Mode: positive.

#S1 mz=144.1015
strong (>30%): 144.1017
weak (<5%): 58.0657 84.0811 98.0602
Composition C7H14NO2+; not identified further. Retention time: 247 s. Energy setting: 35.
Annotated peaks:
- 144.1017 = C7H14NO2+ precursor
- 98.0602 = C5H8NO+ (C2H6O lost)
- 84.0811 = C5H10N+ (C2H4O2 lost)
- 58.0657 = C3H8N+ (C4H6O2 lost)

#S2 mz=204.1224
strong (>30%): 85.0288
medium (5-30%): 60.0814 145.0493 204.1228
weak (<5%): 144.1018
Composition C9H18NO4+; not identified further. Class: Carboxylic acids and derivatives. Retention time: 251 s. Energy setting: 35.
Annotated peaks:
- 204.1228 = C9H18NO4+ precursor
- 145.0493 = C6H9O4+ (C3H9N lost)
- 144.1018 = C7H14NO2+ (C2H4O2 lost)
- 85.0288 = C4H5O2+ (C5H13NO2 lost)
- 60.0814 = C3H10N+ (C6H8O4 lost)

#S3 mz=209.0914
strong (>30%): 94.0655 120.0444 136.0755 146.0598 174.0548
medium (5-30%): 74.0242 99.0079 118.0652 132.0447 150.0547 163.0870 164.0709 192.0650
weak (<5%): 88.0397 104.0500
Level 2: Kynurenine | C10H12N2O3 | [M+H]+ | Nc1ccccc1C(=O)CC(N)C(=O)O. Compound class: Organic oxygen compounds / Organooxygen compounds. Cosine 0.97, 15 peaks. Retention time: 254 s. Energy setting: 35.
Annotated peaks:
- 192.0650 = C10H10NO3+ (NH3 lost)
- 174.0548 = C10H8NO2+ (H2O + NH3 lost)
- 164.0709 = C9H10NO2+ (CH3NO lost)
- 163.0870 = C9H11N2O+ (CH2O2 lost)
- 150.0547 = C8H8NO2+ (C2H5NO lost)
- 146.0598 = C9H8NO+ (CH5NO2 lost)
- 136.0755 = C8H10NO+ from *CC(=O)c1ccccc1N
- 132.0447 = C8H6NO+ (C2H7NO2 lost)
- 120.0444 = C7H6NO+ from *C(=O)c1ccccc1N
- 118.0652 = C8H8N+ (C2H5NO3 lost)
- 104.0500 = C7H6N+ (C3H7NO3 lost)
- 99.0079 = C4H3O3+ (C6H10N2 lost)
- 94.0655 = C6H8N+ from *c1ccccc1N
- 88.0397 = C3H6NO2+ (C7H7NO lost)
- 74.0242 = C2H4NO2+ (C8H9NO lost)

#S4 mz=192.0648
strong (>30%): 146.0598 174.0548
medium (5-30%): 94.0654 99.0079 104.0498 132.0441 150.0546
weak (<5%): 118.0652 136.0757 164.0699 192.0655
Composition C10H10NO3+; not identified further. Retention time: 254 s. Energy setting: 35.
Annotated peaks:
- 192.0655 = C10H10NO3+ precursor
- 174.0548 = C10H8NO2+ (H2O lost)
- 150.0546 = C8H8NO2+ (C2H2O lost)
- 146.0598 = C9H8NO+ (CH2O2 lost)
- 132.0441 = C8H6NO+ (C2H4O2 lost)
- 104.0498 = C7H6N+ (C3H4O3 lost)
- 99.0079 = C4H3O3+ (C6H7N lost)
- 94.0654 = C6H8N+ (C4H2O3 lost)

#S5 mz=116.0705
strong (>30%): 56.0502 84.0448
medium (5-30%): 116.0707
Composition C5H10NO2+; not identified further. Possibly formed in the source. Retention time: 260 s. Energy setting: 35.
Annotated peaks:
- 116.0707 = C5H10NO2+ precursor
- 84.0448 = C4H6NO+ (CH4O lost)
- 56.0502 = C3H6N+ (C2H4O2 lost)

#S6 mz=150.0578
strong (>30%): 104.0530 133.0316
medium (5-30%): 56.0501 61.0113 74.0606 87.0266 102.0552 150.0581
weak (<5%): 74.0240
[M+H]+, C5H11NO2S, CSCCC(N)C(=O)O, Methionine [level 2]. Retention time: 264 s. Energy setting: 35.
Annotated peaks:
- 150.0581 = C5H12NO2S+ precursor
- 133.0316 = C5H9O2S+ (NH3 lost)
- 104.0530 = C4H10NS+ (CH2O2 lost)
- 102.0552 = C4H8NO2+ (CH4S lost)
- 87.0266 = C4H7S+ (CH5NO2 lost)
- 74.0606 = C3H8NO+ (C2H4OS lost)
- 74.0240 = C2H4NO2+ (C3H8S lost)
- 61.0113 = C2H5S+ (C3H7NO2 lost)
- 56.0501 = C3H6N+ (C2H6O2S lost)

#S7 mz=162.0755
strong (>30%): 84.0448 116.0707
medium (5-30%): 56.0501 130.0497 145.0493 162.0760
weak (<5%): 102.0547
Glutamic acid gamma methyl ester, C6H11NO4, [M+H]+, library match (level 2). SMILES COC(=O)CCC(N)C(=O)O. Retention time: 264 s. Energy setting: 35.
Annotated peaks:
- 162.0760 = C6H12NO4+ precursor
- 145.0493 = C6H9O4+ (NH3 lost)
- 130.0497 = C5H8NO3+ (CH4O lost)
- 116.0707 = C5H10NO2+ (CH2O2 lost)
- 102.0547 = C4H8NO2+ from *CCC(N)C(=O)O
- 84.0448 = C4H6NO+ (C2H6O3 lost)
- 56.0501 = C3H6N+ (C3H6O4 lost)

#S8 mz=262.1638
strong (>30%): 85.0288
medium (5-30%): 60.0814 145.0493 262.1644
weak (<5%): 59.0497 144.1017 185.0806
acylcarnitine; CAR 5:0;O; C12H23NO5; [M+H]+. Retention time: 264 s. Energy setting: 35.
Annotated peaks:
- 262.1644 = C12H24NO5+ precursor
- 145.0493 = C6H9O4+ (C6H15NO lost)
- 85.0288 = C4H5O2+ (C8H19NO3 lost)
- 60.0814 = C3H10N+

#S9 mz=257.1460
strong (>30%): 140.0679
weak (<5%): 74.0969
Composition C10H22N2NaO4+; not identified further. Class: Carboxylic acids and derivatives. Retention time: 279 s. Energy setting: 35.
Annotated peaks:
- 140.0679 = C5H11NNaO2+ (C5H11NO2 lost)
- 74.0969 = C4H12N+ (C6H10NNaO4 lost)

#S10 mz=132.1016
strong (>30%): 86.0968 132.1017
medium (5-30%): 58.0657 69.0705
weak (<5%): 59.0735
Likely formula C6H13NO2 ([M+H]+, ion C6H14NO2+). Class: Carboxylic acids and derivatives. Retention time: 283 s. Energy setting: 35.
Structure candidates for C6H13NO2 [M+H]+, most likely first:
- Isoleucine, CCC(C)C(N)C(=O)O: 36%
- other: 64%
Annotated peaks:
- 132.1017 = C6H14NO2+ precursor
- 86.0968 = C5H12N+ (CH2O2 lost)
- 69.0705 = C5H9+ (CH5NO2 lost)
- 58.0657 = C3H8N+ (C3H6O2 lost)

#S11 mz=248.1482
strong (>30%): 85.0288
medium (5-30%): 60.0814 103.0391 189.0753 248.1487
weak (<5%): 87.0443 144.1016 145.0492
CAR 4:0;O, C11H21NO5, [M+H]+ (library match). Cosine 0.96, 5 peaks. Retention time: 286 s. Energy setting: 35.
Annotated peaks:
- 248.1487 = C11H22NO5+ precursor
- 189.0753 = C8H13O5+ (C3H9N lost)
- 144.1016 = C7H14NO2+ (C4H8O3 lost)
- 103.0391 = C4H7O3+ (C7H15NO2 lost)
- 85.0288 = C4H5O2+ (C7H17NO3 lost)
- 60.0814 = C3H10N+ (C8H12O5 lost)

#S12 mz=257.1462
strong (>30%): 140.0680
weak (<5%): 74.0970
Composition C10H22N2NaO4+; not identified further. Class: Carboxylic acids and derivatives. Retention time: 301 s. Energy setting: 35.
Annotated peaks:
- 140.0680 = C5H11NNaO2+ (C5H11NO2 lost)
- 74.0970 = C4H12N+ (C6H10NNaO4 lost)

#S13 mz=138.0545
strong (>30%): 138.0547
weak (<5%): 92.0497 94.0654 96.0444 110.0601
Composition C7H8NO2+; not identified further. Class: Pyridines and derivatives. Retention time: 304 s. Energy setting: 35.
Annotated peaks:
- 138.0547 = C7H8NO2+ precursor
- 110.0601 = C6H8NO+ (CO lost)
- 96.0444 = C5H6NO+ (C2H2O lost)
- 94.0654 = C6H8N+ (CO2 lost)
- 92.0497 = C6H6N+ (CH2O2 lost)

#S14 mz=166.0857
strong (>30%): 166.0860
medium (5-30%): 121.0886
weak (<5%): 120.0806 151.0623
Composition C9H12NO2+; not identified further. Retention time: 307 s. Energy setting: 35.
Annotated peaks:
- 166.0860 = C9H12NO2+ precursor
- 151.0623 = C8H9NO2+•
- 121.0886 = C8H11N+•
- 120.0806 = C8H10N+ (CH2O2 lost)

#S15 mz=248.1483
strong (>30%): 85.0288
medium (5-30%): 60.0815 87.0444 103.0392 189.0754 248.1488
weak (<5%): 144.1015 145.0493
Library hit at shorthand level: CAR 4:0;O | C11H21NO5 | [M+H]+. Class: acylcarnitine. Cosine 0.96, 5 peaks. Retention time: 307 s. Energy setting: 35.
Annotated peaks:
- 248.1488 = C11H22NO5+ precursor
- 189.0754 = C8H13O5+ (C3H9N lost)
- 144.1015 = C7H14NO2+ (C4H8O3 lost)
- 103.0392 = C4H7O3+ (C7H15NO2 lost)
- 85.0288 = C4H5O2+ (C7H17NO3 lost)
- 60.0815 = C3H10N+ (C8H12O5 lost)

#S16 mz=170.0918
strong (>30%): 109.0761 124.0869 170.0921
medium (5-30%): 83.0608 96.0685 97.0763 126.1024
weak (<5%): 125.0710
Likely formula C7H11N3O2 ([M+H]+, ion C7H12N3O2+). Class: Carboxylic acids and derivatives. Retention time: 307 s. Energy setting: 35.
Structure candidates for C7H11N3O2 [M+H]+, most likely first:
- 3-methylhistidine, Cn1cncc1CC(N)C(=O)O: 39%
- 1-Methyl-L-histidine, Cn1cnc(CC(N)C(=O)O)c1: 19%
- other: 42%
Annotated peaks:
- 170.0921 = C7H12N3O2+ precursor
- 126.1024 = C6H12N3+ (CO2 lost)
- 124.0869 = C6H10N3+ (CH2O2 lost)
- 109.0761 = C6H9N2+ (CH3NO2 lost)
- 97.0763 = C5H9N2+ (C2H3NO2 lost)
- 83.0608 = C4H7N2+ (C3H5NO2 lost)

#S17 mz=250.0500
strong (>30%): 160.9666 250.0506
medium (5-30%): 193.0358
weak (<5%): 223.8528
Composition C7H17KNO4S+; not identified further. This ion alone may not settle the call. Retention time: 314 s. Energy setting: 35.
Annotated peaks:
- 250.0506 = C7H17KNO4S+ precursor
- 160.9666 = C3H6KO3S+ (C4H11NO lost)

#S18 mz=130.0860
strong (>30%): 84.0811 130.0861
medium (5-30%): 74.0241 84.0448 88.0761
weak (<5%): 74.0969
Composition C6H12NO2+; not identified further. Class: Carboxylic acids and derivatives. Retention time: 318 s. Energy setting: 35.
Annotated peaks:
- 130.0861 = C6H12NO2+ precursor
- 88.0761 = C4H10NO+ (C2H2O lost)
- 84.0811 = C5H10N+ (CH2O2 lost)
- 84.0448 = C4H6NO+ (C2H6O lost)
- 74.0241 = C2H4NO2+ (C4H8 lost)

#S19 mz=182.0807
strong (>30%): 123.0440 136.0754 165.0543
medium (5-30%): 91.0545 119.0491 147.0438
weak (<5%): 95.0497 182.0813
C9H11NO3, seen as [M+H]+; assigned to Tyrosine, NC(Cc1ccc(O)cc1)C(=O)O. Class: Carboxylic acids and derivatives. Retention time: 324 s. Energy setting: 35.
Structure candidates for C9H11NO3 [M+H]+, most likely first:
- Tyrosine, NC(Cc1ccc(O)cc1)C(=O)O: 92%
- other: 8%
Annotated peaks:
- 182.0813 = C9H12NO3+ precursor
- 165.0543 = C9H9O3+ (NH3 lost)
- 147.0438 = C9H7O2+ (H2O + NH3 lost)
- 136.0754 = C8H10NO+ tyrosine immonium
- 123.0440 = C7H7O2+ (C2H5NO lost)
- 119.0491 = C8H7O+ (CH5NO2 lost)
- 91.0545 = C7H7+ benzyl/tropylium

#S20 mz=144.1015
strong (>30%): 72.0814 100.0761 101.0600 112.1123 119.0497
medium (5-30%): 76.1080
Composition C7H14NO2+; not identified further. Retention time: 334 s. Energy setting: 35.
Annotated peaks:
- 101.0600 = C5H9O2+ (C2H5N lost)
- 100.0761 = C5H10NO+ (C2H4O lost)
- 72.0814 = C4H10N+ (C3H4O2 lost)

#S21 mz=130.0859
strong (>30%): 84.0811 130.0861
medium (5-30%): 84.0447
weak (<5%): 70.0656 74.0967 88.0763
Likely formula C6H11NO2 ([M+H]+, ion C6H12NO2+). Retention time: 341 s. Energy setting: 35.
Structure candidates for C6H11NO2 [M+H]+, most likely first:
- Pipecolic acid, O=C(O)C1CCCCN1: 33%
- other: 67%
Annotated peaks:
- 130.0861 = C6H12NO2+ precursor
- 88.0763 = C4H10NO+ (C2H2O lost)
- 84.0811 = C5H10N+ (CH2O2 lost)
- 84.0447 = C4H6NO+ (C2H6O lost)

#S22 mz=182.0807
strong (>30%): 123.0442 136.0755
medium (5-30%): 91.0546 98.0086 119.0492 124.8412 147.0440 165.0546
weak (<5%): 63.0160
C9H11NO3, seen as [M+H]+; assigned to Tyrosine, NC(Cc1ccc(O)cc1)C(=O)O. Retention time: 347 s. Energy setting: 35.
Structure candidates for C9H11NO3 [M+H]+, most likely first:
- Tyrosine, NC(Cc1ccc(O)cc1)C(=O)O: 91%
- other: 9%
Annotated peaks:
- 165.0546 = C9H9O3+ (NH3 lost)
- 147.0440 = C9H7O2+ (H2O + NH3 lost)
- 136.0755 = C8H10NO+ tyrosine immonium
- 123.0442 = C7H7O2+ (C2H5NO lost)
- 119.0492 = C8H7O+ (CH5NO2 lost)
- 91.0546 = C7H7+ benzyl/tropylium

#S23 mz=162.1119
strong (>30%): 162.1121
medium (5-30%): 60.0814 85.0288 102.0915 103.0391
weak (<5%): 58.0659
Composition C7H16NO3+; not identified further. Retention time: 357 s. Energy setting: 35.
Annotated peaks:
- 162.1121 = C7H16NO3+ precursor
- 103.0391 = C4H7O3+ (C3H9N lost)
- 102.0915 = C5H12NO+ (C2H4O2 lost)
- 85.0288 = C4H5O2+ (C3H11NO lost)
- 60.0814 = C3H10N+ (C4H6O3 lost)

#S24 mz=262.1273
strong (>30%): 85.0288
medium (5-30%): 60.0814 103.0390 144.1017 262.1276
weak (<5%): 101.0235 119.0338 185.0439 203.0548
C11H19NO6, seen as [M+H]+: CAR 4:1;O2. Belongs to acylcarnitine. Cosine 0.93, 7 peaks. Retention time: 357 s. Energy setting: 35.
Annotated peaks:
- 262.1276 = C11H20NO6+ precursor
- 203.0548 = C8H11O6+ (C3H9N lost)
- 185.0439 = C8H9O5+ (C3H11NO lost)
- 144.1017 = C7H14NO2+ (C4H6O4 lost)
- 103.0390 = C4H7O3+ (C7H13NO3 lost)
- 101.0235 = C4H5O3+ (C7H15NO3 lost)
- 85.0288 = C4H5O2+ (C7H15NO4 lost)
- 60.0814 = C3H10N+

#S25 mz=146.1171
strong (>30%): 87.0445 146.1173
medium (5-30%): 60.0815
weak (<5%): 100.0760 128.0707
Composition C7H16NO2+; not identified further. Retention time: 363 s. Energy setting: 35.
Annotated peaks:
- 146.1173 = C7H16NO2+ precursor
- 87.0445 = C4H7O2+ (C3H9N lost)
- 60.0815 = C3H10N+ (C4H6O2 lost)

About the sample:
Organism: Mus musculus
Instrument: Thermo Q Exactive Orbitrap
Method: HILIC, polarity switching, 13C-glucose tracing
Genotype: Akita (diabetic dam)
Material: placenta
Sample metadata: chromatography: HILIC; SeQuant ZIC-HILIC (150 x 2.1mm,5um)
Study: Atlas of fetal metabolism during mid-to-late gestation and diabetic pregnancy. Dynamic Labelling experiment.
